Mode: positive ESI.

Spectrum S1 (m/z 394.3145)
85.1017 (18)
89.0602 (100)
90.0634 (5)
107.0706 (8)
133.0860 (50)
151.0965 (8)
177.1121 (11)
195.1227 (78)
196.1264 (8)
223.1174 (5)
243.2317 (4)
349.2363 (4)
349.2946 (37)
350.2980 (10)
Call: Likely formula C20H40O6 ([M+NH4]+, ion C20H44NO6+). Estimated probability 0.92. RT = 5.6 min.
Assigned peaks: 85.1017 = C6H13+; 89.0602 = C4H9O2+; 107.0706 = C4H11O3+; 133.0860 = C6H13O3+; 151.0965 = C6H15O4+; 177.1121 = C8H17O4+; 195.1227 = C8H19O5+; 223.1174 = C9H19O6+; 243.2317 = C15H31O2+; 349.2946 = C19H41O5+ loss of CH3NO
Structure candidates for C20H40O6 [M+NH4]+, most likely first: CCCCCCCCCCCOCCOCCOCCOCCOC=O (in silico) 11%; CCCCCCCCC=COCCOCCOCCOCCOCCO (in silico) 3%; none of these 86%

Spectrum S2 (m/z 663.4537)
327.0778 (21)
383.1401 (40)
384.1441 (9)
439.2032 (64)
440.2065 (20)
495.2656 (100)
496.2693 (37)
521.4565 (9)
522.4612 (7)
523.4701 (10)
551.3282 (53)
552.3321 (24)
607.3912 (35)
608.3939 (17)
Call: [M+H]+ of Tris(2,4-di-tert-butylphenyl)phosphate (C42H63O4P); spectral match. CC(C)(C)c1ccc(OP(=O)(Oc2ccc(C(C)(C)C)cc2C(C)(C)C)Oc2ccc(C(C)(C)C)cc2C(C)(C)C)c(C(C)(C)C)c1. RT = 5.6 min.
Assigned peaks: 327.0778 = C18H16O4P+; 383.1401 = C22H24O4P+; 439.2032 = C26H32O4P+; 495.2656 = C30H40O4P+; 551.3282 = C34H48O4P+; 607.3912 = C38H56O4P+ loss of C4H8

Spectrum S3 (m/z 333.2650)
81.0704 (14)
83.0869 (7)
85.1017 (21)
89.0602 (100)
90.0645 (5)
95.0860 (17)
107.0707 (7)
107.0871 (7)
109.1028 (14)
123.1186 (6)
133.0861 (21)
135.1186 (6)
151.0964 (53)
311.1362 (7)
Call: Likely formula C18H36O5 ([M+H]+, ion C18H37O5+). Estimated probability 0.93. RT = 5.6 min.
Assigned peaks: 81.0704 = C6H9+; 85.1017 = C6H13+; 95.0860 = C7H11+; 107.0707 = C4H11O3+; 151.0964 = C6H15O4+

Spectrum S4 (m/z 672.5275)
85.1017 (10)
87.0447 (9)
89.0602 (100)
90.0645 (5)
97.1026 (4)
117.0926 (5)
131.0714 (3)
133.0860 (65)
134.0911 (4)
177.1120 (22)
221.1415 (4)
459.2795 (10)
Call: Likely formula C34H70O11 ([M+NH4]+, ion C34H74NO11+). Estimated probability 0.91. RT = 5.7 min.
Assigned peaks: 85.1017 = C6H13+; 87.0447 = C4H7O2+; 89.0602 = C4H9O2+; 133.0860 = C6H13O3+; 177.1120 = C8H17O4+; 459.2795 = C20H43O11+
Structure candidates for C34H70O11 [M+NH4]+, most likely first: CCCCCCCCCCCCCCOCCOCCOCCOCCOCCOCCOCCOCCOCCOCCO 28%; CCCCCCCCCCCCC(C)OCCOCCOCCOCCOCCOCCOCCOCCOCCOCCO (in silico) 5%; none of these 67%

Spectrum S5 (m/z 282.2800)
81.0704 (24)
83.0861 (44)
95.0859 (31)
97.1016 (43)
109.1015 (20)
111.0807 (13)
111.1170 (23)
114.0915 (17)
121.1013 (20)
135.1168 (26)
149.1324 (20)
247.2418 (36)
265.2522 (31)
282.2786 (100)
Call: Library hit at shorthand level: FA 18:1 amide | C18H35NO | [M+H]+. RT = 5.7 min.
Assigned peaks: 81.0704 = C6H9+; 83.0861 = C6H11+; 95.0859 = C7H11+; 97.1016 = C7H13+; 109.1015 = C8H13+; 111.1170 = C8H15+; 114.0915 = C6H12NO+; 121.1013 = C9H13+; 135.1168 = C10H15+; 149.1324 = C11H17+; 247.2418 = C18H31+ loss of H2O + NH3; 265.2522 = C18H33O+ loss of NH3; 282.2786 = C18H36NO+ precursor

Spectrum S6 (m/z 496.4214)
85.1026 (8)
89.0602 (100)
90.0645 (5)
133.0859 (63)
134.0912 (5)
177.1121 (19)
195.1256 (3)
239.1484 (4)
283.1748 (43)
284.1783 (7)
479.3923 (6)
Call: Likely formula C26H54O7 ([M+NH4]+, ion C26H58NO7+). Estimated probability 0.90. RT = 5.7 min.
Assigned peaks: 283.1748 = C12H27O7+
Structure candidates for C26H54O7 [M+NH4]+, most likely first: 3,6,9,12,15,18-Hexaoxadotriacontan-1-ol, CCCCCCCCCCCCCCOCCOCCOCCOCCOCCOCCO 30%; CCCCCCCCCCCCC(C)OCCOCCOCCOCCOCCOCCO (in silico) 7%; none of these 63%

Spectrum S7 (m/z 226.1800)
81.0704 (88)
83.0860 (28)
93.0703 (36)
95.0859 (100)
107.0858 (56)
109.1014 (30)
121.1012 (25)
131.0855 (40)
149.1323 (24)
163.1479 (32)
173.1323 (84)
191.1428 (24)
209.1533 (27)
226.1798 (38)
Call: Level 3: related to the [M+H-H2O]+ ion of Brassylic acid, O=C(O)CCCCCCCCCCCC(=O)O, with +HN -O (-0.9840 Da). Ion formula C13H24NO2+. Reads as O replaced by NH (such as acid to amide). Treat the relationship as a lead only. RT = 5.7 min.
Assigned peaks: 81.0704 = C6H9+; 83.0860 = C6H11+; 93.0703 = C7H9+; 95.0859 = C7H11+; 107.0858 = C8H11+; 109.1014 = C8H13+; 121.1012 = C9H13+; 131.0855 = C10H11+ loss of C3H13NO2; 149.1323 = C11H17+ loss of C2H7NO2; 163.1479 = C12H19+ loss of CH5NO2; 173.1323 = C13H17+ loss of 2 H2O + NH3; 191.1428 = C13H19O+ loss of H2O + NH3; 209.1533 = C13H21O2+ loss of NH3; 226.1798 = C13H24NO2+ precursor

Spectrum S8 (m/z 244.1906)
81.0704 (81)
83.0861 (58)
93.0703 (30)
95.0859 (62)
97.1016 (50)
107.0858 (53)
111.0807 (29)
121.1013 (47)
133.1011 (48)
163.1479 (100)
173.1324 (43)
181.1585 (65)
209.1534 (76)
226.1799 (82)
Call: Ion formula C13H26NO3+; adduct and structure open. Estimated probability 1.00. RT = 5.7 min.
Assigned peaks: 81.0704 = C6H9+; 83.0861 = C6H11+; 93.0703 = C7H9+; 95.0859 = C7H11+; 97.1016 = C7H13+; 107.0858 = C8H11+; 111.0807 = C7H11O+; 121.1013 = C9H13+; 133.1011 = C10H13+; 163.1479 = C12H19+ loss of CH7NO3; 173.1324 = C13H17+ loss of H9NO3; 181.1585 = C12H21O+ loss of CH5NO2; 209.1534 = C13H21O2+ loss of H2O + NH3; 226.1799 = C13H24NO2+ loss of H2O

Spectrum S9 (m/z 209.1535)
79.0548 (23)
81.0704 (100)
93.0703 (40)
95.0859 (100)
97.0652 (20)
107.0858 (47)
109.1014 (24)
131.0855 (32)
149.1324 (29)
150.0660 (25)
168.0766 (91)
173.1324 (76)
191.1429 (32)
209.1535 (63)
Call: Ion formula C13H21O2+; adduct and structure open. Estimated probability 1.00. Co-elutes with S7, which gives this ion as a fragment: possibly formed in the source. RT = 5.7 min.
Assigned peaks: 79.0548 = C6H7+; 81.0704 = C6H9+; 93.0703 = C7H9+; 95.0859 = C7H11+; 97.0652 = C6H9O+; 107.0858 = C8H11+; 109.1014 = C8H13+; 131.0855 = C10H11+ loss of C3H10O2; 149.1324 = C11H17+ loss of C2H4O2; 173.1324 = C13H17+ loss of 2 H2O; 191.1429 = C13H19O+ loss of H2O; 209.1535 = C13H21O2+ precursor

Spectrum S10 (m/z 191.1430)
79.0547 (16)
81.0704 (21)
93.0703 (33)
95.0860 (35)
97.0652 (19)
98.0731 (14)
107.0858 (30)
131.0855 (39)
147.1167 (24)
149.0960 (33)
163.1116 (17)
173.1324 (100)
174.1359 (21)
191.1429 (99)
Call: Ion formula C13H19O+; adduct and structure open. Estimated probability 1.00. Co-elutes with S7, which gives this ion as a fragment: possibly formed in the source. RT = 5.7 min.
Assigned peaks: 79.0547 = C6H7+; 81.0704 = C6H9+; 93.0703 = C7H9+ loss of C6H10O; 95.0860 = C7H11+ loss of C6H8O; 97.0652 = C6H9O+ loss of C7H10; 107.0858 = C8H11+ loss of C5H8O; 131.0855 = C10H11+ loss of C3H8O; 147.1167 = C11H15+ loss of C2H4O; 149.0960 = C10H13O+ loss of C3H6; 163.1116 = C11H15O+ loss of C2H4; 173.1324 = C13H17+ loss of H2O; 191.1429 = C13H19O+ precursor

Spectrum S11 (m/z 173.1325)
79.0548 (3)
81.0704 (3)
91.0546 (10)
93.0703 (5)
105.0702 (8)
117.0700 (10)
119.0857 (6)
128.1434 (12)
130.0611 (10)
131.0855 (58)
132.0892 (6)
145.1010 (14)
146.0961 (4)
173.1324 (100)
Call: Ion formula C13H17+; adduct and structure open. Estimated probability 0.99. RT = 5.7 min.
Assigned peaks: 79.0548 = C6H7+ loss of C7H10; 81.0704 = C6H9+ loss of C7H8; 91.0546 = C7H7+ loss of C6H10; 93.0703 = C7H9+ loss of C6H8; 105.0702 = C8H9+ loss of C5H8; 117.0700 = C9H9+ loss of C4H8; 119.0857 = C9H11+ loss of C4H6; 131.0855 = C10H11+ loss of C3H6; 145.1010 = C11H13+ loss of C2H4; 173.1324 = C13H17+ precursor

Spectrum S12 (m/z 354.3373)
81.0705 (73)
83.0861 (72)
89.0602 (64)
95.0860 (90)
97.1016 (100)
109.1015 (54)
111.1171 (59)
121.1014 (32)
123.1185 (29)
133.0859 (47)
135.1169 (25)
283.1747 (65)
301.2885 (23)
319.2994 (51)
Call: Ion formula C22H44NO2+; adduct and structure open. Estimated probability 0.96. RT = 5.8 min.
Assigned peaks: 81.0705 = C6H9+; 83.0861 = C6H11+; 95.0860 = C7H11+; 97.1016 = C7H13+; 109.1015 = C8H13+; 111.1171 = C8H15+; 121.1014 = C9H13+; 135.1169 = C10H15+; 301.2885 = C22H37+ loss of 2 H2O + NH3; 319.2994 = C22H39O+ loss of H2O + NH3

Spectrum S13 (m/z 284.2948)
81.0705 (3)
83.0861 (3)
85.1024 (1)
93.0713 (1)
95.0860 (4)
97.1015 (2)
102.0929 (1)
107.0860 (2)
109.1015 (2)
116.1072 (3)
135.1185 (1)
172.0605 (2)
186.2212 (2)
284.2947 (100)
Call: Likely formula C18H37NO ([M+H]+, ion C18H38NO+). Estimated probability 0.90. RT = 5.8 min.
Assigned peaks: 81.0705 = C6H9+; 83.0861 = C6H11+; 85.1024 = C6H13+; 95.0860 = C7H11+; 97.1015 = C7H13+; 107.0860 = C8H11+; 109.1015 = C8H13+; 116.1072 = C6H14NO+; 186.2212 = C12H28N+ loss of C6H10O; 284.2947 = C18H38NO+ precursor

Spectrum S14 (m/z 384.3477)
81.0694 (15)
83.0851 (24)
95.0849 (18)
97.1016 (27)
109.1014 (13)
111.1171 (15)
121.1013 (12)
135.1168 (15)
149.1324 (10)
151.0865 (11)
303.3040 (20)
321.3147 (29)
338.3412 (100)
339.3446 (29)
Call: Likely formula C23H45NO3 ([M+H]+, ion C23H46NO3+). Estimated probability 0.96. RT = 5.8 min.
Assigned peaks: 81.0694 = C6H9+; 83.0851 = C6H11+; 95.0849 = C7H11+; 97.1016 = C7H13+; 109.1014 = C8H13+; 111.1171 = C8H15+; 121.1013 = C9H13+; 135.1168 = C10H15+; 149.1324 = C11H17+; 303.3040 = C22H39+ loss of CH7NO3; 321.3147 = C22H41O+ loss of CH5NO2; 338.3412 = C22H44NO+ loss of CH2O2
Structure candidates for C23H45NO3 [M+H]+, most likely first: 23-amino-23-oxotricosanoic acid, NC(=O)CCCCCCCCCCCCCCCCCCCCCC(=O)O 9%; 2-amino-8-oxotricosanoic acid, CCCCCCCCCCCCCCCC(=O)CCCCCC(N)C(=O)O 5%; none of these 86%

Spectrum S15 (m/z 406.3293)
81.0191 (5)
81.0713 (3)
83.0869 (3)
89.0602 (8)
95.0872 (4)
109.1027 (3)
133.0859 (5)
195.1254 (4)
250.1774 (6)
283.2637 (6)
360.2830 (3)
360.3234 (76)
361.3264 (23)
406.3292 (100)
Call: Likely formula C23H45NO3 ([M+Na]+, ion C23H45NNaO3+). Another ion of the same compound would help confirm this. Estimated probability 0.92. RT = 5.8 min.
Assigned peaks: 250.1774 = C13H25NNaO2+; 283.2637 = C18H35O2+; 360.3234 = C22H43NNaO+ loss of CH2O2; 406.3292 = C23H45NNaO3+ precursor

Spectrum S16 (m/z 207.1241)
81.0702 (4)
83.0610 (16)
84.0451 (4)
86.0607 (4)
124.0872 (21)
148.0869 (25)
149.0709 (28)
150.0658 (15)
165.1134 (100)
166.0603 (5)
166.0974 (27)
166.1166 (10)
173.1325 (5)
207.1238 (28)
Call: Ion formula C10H15N4O+; adduct and structure open. Estimated probability 1.00. RT = 5.8 min.
Assigned peaks: 83.0610 = C4H7N2+; 124.0872 = C6H10N3+ loss of C4H5NO; 148.0869 = C8H10N3+ loss of C2H5NO; 149.0709 = C8H9N2O+ loss of C2H6N2; 150.0658 = C7H8N3O+ loss of C3H7N; 165.1134 = C8H13N4+ loss of C2H2O; 166.0974 = C8H12N3O+ loss of C2H3N; 207.1238 = C10H15N4O+ precursor

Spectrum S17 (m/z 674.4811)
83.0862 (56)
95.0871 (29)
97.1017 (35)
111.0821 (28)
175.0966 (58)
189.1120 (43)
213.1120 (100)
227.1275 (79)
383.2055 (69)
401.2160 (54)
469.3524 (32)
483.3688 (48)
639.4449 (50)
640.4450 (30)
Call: Ion formula C36H68NO10+; adduct and structure open. Class: Glycerolipids. Estimated probability 0.99. RT = 5.9 min.
Assigned peaks: 83.0862 = C6H11+; 97.1017 = C7H13+; 175.0966 = C8H15O4+; 189.1120 = C9H17O4+; 213.1120 = C11H17O4+; 227.1275 = C12H19O4+; 401.2160 = C20H33O8+; 469.3524 = C27H49O6+; 483.3688 = C28H51O6+; 639.4449 = C36H63O9+ loss of H2O + NH3; 640.4450 = C35H62NO9+ loss of CH6O

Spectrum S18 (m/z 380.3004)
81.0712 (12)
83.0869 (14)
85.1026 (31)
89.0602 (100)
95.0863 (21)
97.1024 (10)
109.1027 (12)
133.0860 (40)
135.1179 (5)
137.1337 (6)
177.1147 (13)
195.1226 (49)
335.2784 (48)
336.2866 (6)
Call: Likely formula C19H38O6 ([M+NH4]+, ion C19H42NO6+). Estimated probability 0.94. RT = 5.9 min.
Assigned peaks: 89.0602 = C4H9O2+; 95.0863 = C7H11+; 97.1024 = C7H13+; 133.0860 = C6H13O3+; 135.1179 = C10H15+; 137.1337 = C10H17+; 177.1147 = C11H15NO+•; 195.1226 = C8H19O5+; 335.2784 = C18H39O5+ loss of CH3NO

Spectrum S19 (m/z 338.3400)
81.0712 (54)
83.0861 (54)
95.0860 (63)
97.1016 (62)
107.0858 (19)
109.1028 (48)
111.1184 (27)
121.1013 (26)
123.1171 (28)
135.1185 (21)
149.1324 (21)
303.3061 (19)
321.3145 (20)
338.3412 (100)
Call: Ion formula C22H44NO+; adduct and structure open. Class: Fatty Acyls. Estimated probability 1.00. RT = 5.9 min.
Assigned peaks: 83.0861 = C6H11+; 95.0860 = C7H11+; 97.1016 = C7H13+; 107.0858 = C8H11+; 121.1013 = C9H13+; 123.1171 = C9H15+; 149.1324 = C11H17+; 303.3061 = C22H39+ loss of H2O + NH3; 321.3145 = C22H41O+ loss of NH3; 338.3412 = C22H44NO+ precursor

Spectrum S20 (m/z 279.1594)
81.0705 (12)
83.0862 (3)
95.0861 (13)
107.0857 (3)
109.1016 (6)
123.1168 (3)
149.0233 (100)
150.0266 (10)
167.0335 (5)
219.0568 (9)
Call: Level 3: C16H22O4 | [M+H]+ | Dibutyl phthalate or isomer | CCCCOC(=O)c1ccccc1C(=O)OCCCC. RT = 6.0 min.
Assigned peaks: 81.0705 = C6H9+; 95.0861 = C7H11+; 109.1016 = C8H13+; 123.1168 = C9H15+; 149.0233 = C8H5O3+; 167.0335 = C8H7O4+

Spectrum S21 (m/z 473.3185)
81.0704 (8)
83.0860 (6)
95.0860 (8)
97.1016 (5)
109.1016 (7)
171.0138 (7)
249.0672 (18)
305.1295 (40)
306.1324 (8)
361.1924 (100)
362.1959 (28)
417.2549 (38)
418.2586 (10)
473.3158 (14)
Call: Likely formula C29H45O3P ([M+H]+, ion C29H46O3P+). Estimated probability 0.91. RT = 6.0 min.
Assigned peaks: 81.0704 = C6H9+; 83.0860 = C6H11+; 95.0860 = C7H11+; 97.1016 = C7H13+; 109.1016 = C8H13+; 249.0672 = C13H14O3P+; 305.1295 = C17H22O3P+; 361.1924 = C21H30O3P+; 417.2549 = C25H38O3P+ loss of C4H8; 473.3158 = C29H46O3P+ precursor
Structure candidates for C29H45O3P [M+H]+, most likely first: CC(C)(C)c1ccc(OP(C)(=O)Oc2ccc(C(C)(C)C)cc2C(C)(C)C)c(C(C)(C)C)c1 25%; bis(2,4-ditert-butylphenyl) methyl phosphite, COP(Oc1ccc(C(C)(C)C)cc1C(C)(C)C)Oc1ccc(C(C)(C)C)cc1C(C)(C)C 14%; Cc1cc(C(C)(C)C)c(OP(O)Oc2ccc(C(C)(C)C)cc2C(C)(C)C)c(C(C)(C)C)c1 11%; none of these 50%

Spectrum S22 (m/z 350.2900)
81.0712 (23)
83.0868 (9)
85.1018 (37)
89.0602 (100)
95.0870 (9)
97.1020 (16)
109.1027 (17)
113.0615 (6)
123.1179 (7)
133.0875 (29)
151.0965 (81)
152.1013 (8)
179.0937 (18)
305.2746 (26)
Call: Likely formula C18H36O5 ([M+NH4]+, ion C18H40NO5+). Estimated probability 0.94. RT = 6.1 min.
Assigned peaks: 85.1018 = C6H13+; 97.1020 = C7H13+; 123.1179 = C9H15+; 151.0965 = C6H15O4+
Structure candidates for C18H36O5 [M+NH4]+, most likely first: CCCCCCCCCCCOCCOCCOCCOC=O (in silico) 15%; none of these 85%

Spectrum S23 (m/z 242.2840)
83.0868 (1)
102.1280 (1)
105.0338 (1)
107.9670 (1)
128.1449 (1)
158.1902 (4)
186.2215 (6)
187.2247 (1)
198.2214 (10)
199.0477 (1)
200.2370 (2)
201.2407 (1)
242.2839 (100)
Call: Ion formula C16H36N+; adduct and structure open. Estimated probability 0.99. RT = 6.7 min.
Assigned peaks: 102.1280 = C6H16N+; 158.1902 = C10H24N+ loss of C6H12; 186.2215 = C12H28N+ loss of C4H8; 198.2214 = C13H28N+ loss of C3H8; 200.2370 = C13H30N+ loss of C3H6; 242.2839 = C16H36N+ precursor

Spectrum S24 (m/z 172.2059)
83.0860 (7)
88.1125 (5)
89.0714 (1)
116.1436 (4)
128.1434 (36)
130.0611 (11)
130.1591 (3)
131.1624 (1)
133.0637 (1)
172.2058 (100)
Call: Likely formula C11H25N ([M+H]+, ion C11H26N+). Estimated probability 0.92. RT = 6.8 min.
Assigned peaks: 83.0860 = C6H11+ loss of C5H15N; 88.1125 = C5H14N+ loss of C6H12; 116.1436 = C7H18N+ loss of C4H8; 128.1434 = C8H18N+ loss of C3H8; 130.1591 = C8H20N+ loss of C3H6; 172.2058 = C11H26N+ precursor

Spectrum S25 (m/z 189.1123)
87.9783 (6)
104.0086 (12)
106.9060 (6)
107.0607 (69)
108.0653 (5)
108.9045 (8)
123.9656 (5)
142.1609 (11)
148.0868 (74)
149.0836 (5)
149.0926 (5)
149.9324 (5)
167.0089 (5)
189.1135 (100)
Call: Ion formula C10H13N4+; adduct and structure open. Estimated probability 1.00. RT = 7.0 min.
Assigned peaks: 107.0607 = C6H7N2+ loss of C4H6N2; 148.0868 = C8H10N3+ loss of C2H3N; 189.1135 = C10H13N4+ precursor

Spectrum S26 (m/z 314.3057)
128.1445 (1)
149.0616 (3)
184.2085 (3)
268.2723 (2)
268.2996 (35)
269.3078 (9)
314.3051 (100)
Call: Likely formula C19H39NO2 ([M+H]+, ion C19H40NO2+). Class: Carboxylic acids and derivatives. Estimated probability 0.99. RT = 7.2 min.
Assigned peaks: 268.2996 = C18H38N+ loss of CH2O2; 314.3051 = C19H40NO2+ precursor

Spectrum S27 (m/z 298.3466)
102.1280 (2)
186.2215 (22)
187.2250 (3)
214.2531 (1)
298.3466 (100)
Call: Ion formula C20H44N+; adduct and structure open. Class: Organonitrogen compounds. Estimated probability 0.97. RT = 7.3 min.
Assigned peaks: 102.1280 = C6H16N+; 186.2215 = C12H28N+; 298.3466 = C20H44N+ precursor

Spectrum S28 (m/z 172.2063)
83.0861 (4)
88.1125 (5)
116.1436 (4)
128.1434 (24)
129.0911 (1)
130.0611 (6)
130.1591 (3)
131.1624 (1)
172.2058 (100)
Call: Likely formula C11H25N ([M+H]+, ion C11H26N+). Estimated probability 0.92. RT = 7.6 min.
Assigned peaks: 83.0861 = C6H11+ loss of C5H15N; 88.1125 = C5H14N+ loss of C6H12; 116.1436 = C7H18N+ loss of C4H8; 128.1434 = C8H18N+ loss of C3H8; 130.1591 = C8H20N+ loss of C3H6; 172.2058 = C11H26N+ precursor

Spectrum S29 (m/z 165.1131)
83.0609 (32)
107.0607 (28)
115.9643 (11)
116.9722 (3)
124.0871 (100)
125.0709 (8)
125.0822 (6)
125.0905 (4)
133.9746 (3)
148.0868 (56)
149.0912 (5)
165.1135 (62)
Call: Ion formula C8H13N4+; adduct and structure open. Estimated probability 1.00. RT = 7.7 min.
Assigned peaks: 83.0609 = C4H7N2+ loss of C4H6N2; 107.0607 = C6H7N2+ loss of C2H6N2; 124.0871 = C6H10N3+ loss of C2H3N; 125.0822 = C5H9N4+ loss of C3H4; 148.0868 = C8H10N3+ loss of NH3; 165.1135 = C8H13N4+ precursor

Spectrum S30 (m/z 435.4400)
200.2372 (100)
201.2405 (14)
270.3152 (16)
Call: Not annotated. RT = 7.7 min

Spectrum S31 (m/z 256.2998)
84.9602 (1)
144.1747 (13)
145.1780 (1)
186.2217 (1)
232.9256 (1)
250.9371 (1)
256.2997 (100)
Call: Ion formula C17H38N+; adduct and structure open. Estimated probability 1.00. RT = 7.8 min.
Assigned peaks: 144.1747 = C9H22N+; 186.2217 = C12H28N+ loss of C5H10; 256.2997 = C17H38N+ precursor

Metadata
MS platform: Q Exactive
Run type: blank
Project: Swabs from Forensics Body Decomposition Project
